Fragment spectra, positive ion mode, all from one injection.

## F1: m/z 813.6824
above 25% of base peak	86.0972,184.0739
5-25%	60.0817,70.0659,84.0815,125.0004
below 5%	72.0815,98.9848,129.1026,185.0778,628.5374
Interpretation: SM 42:2;O2, C47H93N2O6P, [M+H]+; sphingomyelin by its class-specific fragments. Elutes at 5.9 min.
Peaks: 184.0739 C5H15NO4P+; 125.0004 C2H6O4P+; 86.0972 C5H12N+; 84.0815 C5H10N+; 70.0659 C4H8N+; 60.0817 C3H10N+

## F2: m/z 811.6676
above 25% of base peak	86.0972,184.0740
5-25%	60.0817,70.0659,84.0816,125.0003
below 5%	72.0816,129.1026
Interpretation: Fragments are those of a sphingomyelin. Mass fits SM 42:3;O2, C47H91N2O6P, as [M+H]+. Only the total of carbons and double bonds is known. Elutes at 5.9 min.
Peaks: 184.0740 C5H15NO4P+; 129.1026 C6H13N2O+; 125.0003 C2H6O4P+; 86.0972 C5H12N+; 84.0816 C5H10N+; 72.0816 C4H10N+; 70.0659 C4H8N+; 60.0817 C3H10N+

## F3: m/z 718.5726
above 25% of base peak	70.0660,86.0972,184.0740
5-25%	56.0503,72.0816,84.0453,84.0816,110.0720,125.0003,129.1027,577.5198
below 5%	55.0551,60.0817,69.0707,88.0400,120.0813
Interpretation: [M+H]+ of PC O-32:1, C40H80NO7P (rule-based lipid annotation). Elutes at 5.9 min.
Peaks: 577.5198 C37H69O4+ loss of C3H12NO3P; 184.0740 C5H15NO4P+; 125.0003 C2H6O4P+; 86.0972 C5H12N+; 84.0816 C5H10N+; 84.0453 C4H6NO+; 72.0816 C4H10N+; 70.0660 C4H8N+; 60.0817 C3H10N+; 56.0503 C3H6N+; 55.0551 C4H7+

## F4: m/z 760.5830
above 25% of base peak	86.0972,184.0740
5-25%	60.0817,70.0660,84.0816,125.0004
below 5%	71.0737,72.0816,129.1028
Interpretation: Lipid: PC 34:1 (C42H82NO8P, [M+H]+). Elutes at 5.9 min.
Peaks: 184.0740 C5H15NO4P+; 125.0004 C2H6O4P+; 86.0972 C5H12N+; 84.0816 C5H10N+; 70.0660 C4H8N+; 60.0817 C3H10N+

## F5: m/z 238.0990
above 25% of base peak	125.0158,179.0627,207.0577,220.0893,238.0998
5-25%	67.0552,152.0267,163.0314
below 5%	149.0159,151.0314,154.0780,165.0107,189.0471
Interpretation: Ketamine, C13H16ClNO, [M+H]+, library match (level 2). SMILES CNC1(c2ccccc2Cl)CCCCC1=O. Compound class: Benzenoids > Benzene and substituted derivatives. Elutes at 6.0 min.
Peaks: 238.0998 precursor; 220.0893 C13H15ClN+ loss of H2O; 207.0577 C12H12ClO+ loss of CH5N; 189.0471 C12H10Cl+ loss of CH7NO; 179.0627 C11H12Cl+ loss of C2H5NO; 165.0107 C9H6ClO+ loss of C4H11N; 163.0314 C10H8Cl+ loss of C3H9NO; 152.0267 C8H7ClN+ loss of C5H10O; 151.0314 C9H8Cl+ loss of C4H9NO; 149.0159 C9H6Cl+ loss of C4H11NO; 125.0158 C7H6Cl+ chlorobenzyl; 67.0552 C5H7+ loss of C8H10ClNO

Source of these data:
Organism: Mus musculus
Instrument: Q Exactive Plus
Treatment: uninfected control
Material: lung tissue
Extract: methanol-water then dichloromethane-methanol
Latitude and longitude as deposited: 35.19 N, 97.44 W
Health: healthy
Method: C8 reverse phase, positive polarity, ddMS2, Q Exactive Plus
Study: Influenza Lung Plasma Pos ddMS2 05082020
